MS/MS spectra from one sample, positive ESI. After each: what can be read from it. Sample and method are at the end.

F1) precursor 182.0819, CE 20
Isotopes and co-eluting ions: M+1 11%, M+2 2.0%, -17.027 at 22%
136.077 999 C8H10NO+ tyrosine immonium
91.054 777 C7H7+ benzyl/tropylium
123.045 556 C7H7O2+ loss of C2H5NO
119.050 447 C8H7O+ loss of CH5NO2
95.049 314 C6H7O+ (*c1ccc(O)cc1)
165.056 257 C9H9O3+ loss of NH3
147.046 128 C9H7O2+ loss of H2O + NH3
137.080 96
92.058 69
107.050 62 C7H7O+ hydroxybenzyl
124.048 52
120.054 37
166.060 35
109.065 30 C7H9O+ (*Cc1ccc(O)cc1)
103.054 26 C8H7+ loss of CH5NO3
118.066 24 C8H8N+ loss of CH2O2 + H2O
105.045 23
Best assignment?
Level 2: Tyrosine | C9H11NO3 | [M+H]+ | NC(Cc1ccc(O)cc1)C(=O)O. (Carboxylic acids and derivatives). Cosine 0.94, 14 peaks. RT = 9.5 min

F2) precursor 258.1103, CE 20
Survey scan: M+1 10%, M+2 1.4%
104.107 999 C5H14NO+
258.110 276 precursor
85.029 271
125.001 268 C2H6O4P+
86.097 160 C5H12N+
184.074 124 C5H15NO4P+ loss of C3H6O2
105.111 64
242.213 46
88.077 39
106.086 32
112.052 31
166.063 29 C5H13NO3P+ loss of C3H8O3
114.066 26
Which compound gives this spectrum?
[M+H]+, C8H20NO6P, C[N+](C)(C)CCOP(=O)([O-])OCC(O)CO, Glycero-3-phosphocholine [level 2]. Belongs to Lipids and lipid-like molecules > Glycerophospholipids. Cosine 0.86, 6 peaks. RT = 9.5 min

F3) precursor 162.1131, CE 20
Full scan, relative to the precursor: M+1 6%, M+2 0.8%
162.114 999 precursor
103.039 410 C4H7O3+ loss of C3H9N
85.028 170 C4H5O2+ loss of C3H11NO
102.092 161 C5H12NO+ loss of C2H4O2
104.043 16
160.135 15
101.060 9
123.045 9
Which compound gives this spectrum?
Composition C7H16NO3+; not identified further. Likely class: Organonitrogen compounds. (p = 1.00). RT = 9.5 min

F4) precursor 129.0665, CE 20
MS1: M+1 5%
90.055 999 C3H8NO2+ loss of C2HN
83.060 551 C4H7N2+ loss of CH2O2
86.060 215 C4H8NO+ loss of HNCO
68.049 165 C4H6N+ loss of CH3NO2
129.067 90 precursor
87.056 54 C3H7N2O+ loss of C2H2O
114.067 34
115.051 29
86.097 22
84.063 21
Identity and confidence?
Ion C5H9N2O2+, likely [M+H]+ of C5H8N2O2; structure open. Likely class: Carboxylic acids and derivatives. (p = 0.84). RT = 9.7 min.
Ranked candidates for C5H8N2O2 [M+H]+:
  2-Amino-4-cyanobutanoic acid, N#CCCC(N)C(=O)O: 7%
  3-methyl-4,5-dihydro-1H-pyrazole-5-carboxylic acid, CC1=NNC(C(=O)O)C1: 4%
  1,4,5,6-tetrahydropyridazine-6-carboxylic acid, O=C(O)C1CCC=NN1: 4%
  something else: 85%

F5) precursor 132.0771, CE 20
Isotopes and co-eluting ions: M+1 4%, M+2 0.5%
90.055 999 C3H8NO2+ loss of CH2N2
132.078 532 precursor
86.060 178
68.049 95
87.056 57 C3H7N2O+ loss of CH3NO
114.067 45 C4H8N3O+ loss of H2O
91.058 39
86.097 20
Which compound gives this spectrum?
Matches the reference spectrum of Creatine. Formula C4H9N3O2, ion [M+H]+, structure CN(CC(=O)O)C(=N)N. Belongs to Carboxylic acids and derivatives. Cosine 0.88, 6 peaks. RT = 9.7 min

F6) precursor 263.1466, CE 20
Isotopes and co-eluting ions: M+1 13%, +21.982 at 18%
132.078 999 C4H10N3O2+
90.055 179 C3H8NO2+
133.082 69
246.206 26
What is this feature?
Composition C8H19N6O4+; not identified further. (p = 1.00). RT = 9.7 min

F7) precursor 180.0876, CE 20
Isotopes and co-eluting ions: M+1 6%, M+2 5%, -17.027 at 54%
85.028 999 C4H5O2+ loss of C2H9NO3
90.056 531 C3H8NO2+ loss of C3H6O3
127.040 388 C6H7O3+ loss of 2 H2O + NH3
136.077 272
Which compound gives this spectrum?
Composition C6H14NO5+; not identified further. (p = 0.96). RT = 9.8 min

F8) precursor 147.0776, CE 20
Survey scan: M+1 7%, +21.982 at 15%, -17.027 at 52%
84.045 999 C4H6NO+ loss of CH5NO2
130.051 392 C5H8NO3+ loss of NH3
85.048 56
101.071 32
Which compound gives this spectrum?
[M+H]+ of C5H10N2O3: Glutamine, NC(=O)CCC(N)C(=O)O. Likely class: Carboxylic acids and derivatives. (p = 0.91). RT = 10.0 min.
Ranked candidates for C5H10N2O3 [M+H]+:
  Glutamine, NC(=O)CCC(N)C(=O)O: 91%
  something else: 9%

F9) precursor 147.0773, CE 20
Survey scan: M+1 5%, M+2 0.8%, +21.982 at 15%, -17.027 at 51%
84.045 999 C4H6NO+ loss of CH5NO2
130.051 333 C5H8NO3+ loss of NH3
101.071 48 C4H9N2O+ loss of CH2O2
85.048 43
102.055 34 C4H8NO2+ loss of CH3NO
Best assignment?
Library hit: Glutamine; C5H10N2O3; [M+H]+; N=C(O)CCC(N)C(=O)O. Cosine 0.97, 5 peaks. RT = 10.1 min

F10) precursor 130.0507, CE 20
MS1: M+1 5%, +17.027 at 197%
84.045 999 C4H6NO+ loss of CH2O2
130.051 160 precursor
114.092 83
72.081 81
85.047 70
Identity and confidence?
Composition C5H8NO3+; not identified further. (p = 0.99). RT = 10.1 min.
Ranked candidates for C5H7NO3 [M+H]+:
  Pyroglutamic acid, O=C1CCC(C(=O)O)N1: 5%
  4-Oxoproline, O=C1CNC(C(=O)O)C1: 5%
  something else: 90%

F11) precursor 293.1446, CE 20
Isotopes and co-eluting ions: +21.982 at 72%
147.077 999 C5H11N2O3+
130.051 644 C5H8NO3+
84.044 114 C4H6NO+
101.071 58 C4H9N2O+
148.080 56
131.055 35
What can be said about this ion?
Composition C10H21N4O6+; not identified further. Likely class: Carboxylic acids and derivatives. (p = 1.00). RT = 10.1 min

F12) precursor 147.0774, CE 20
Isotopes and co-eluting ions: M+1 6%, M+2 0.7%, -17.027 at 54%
84.044 999 C4H6NO+ loss of CH5NO2
130.051 368 C5H8NO3+ loss of NH3
101.071 45 C4H9N2O+ loss of CH2O2
85.048 42
102.055 39 C4H8NO2+ loss of CH3NO
131.055 27
147.078 21 precursor
Which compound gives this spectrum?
[M+H]+, C5H10N2O3, N=C(O)CCC(N)C(=O)O, Glutamine [level 2]. Class: Carboxylic acids and derivatives. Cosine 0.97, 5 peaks. RT = 10.1 min

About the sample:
Sample origin: Homo sapiens
Acquired on: Bruker Impact II QqTOF
Material: serum
Method: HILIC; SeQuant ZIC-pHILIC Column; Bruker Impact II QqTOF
Clinical group: compensated NAFLD-related cirrhosis
Sample: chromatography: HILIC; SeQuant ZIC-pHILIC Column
Data set: Cirrhosis-related metabolomics study
Accession: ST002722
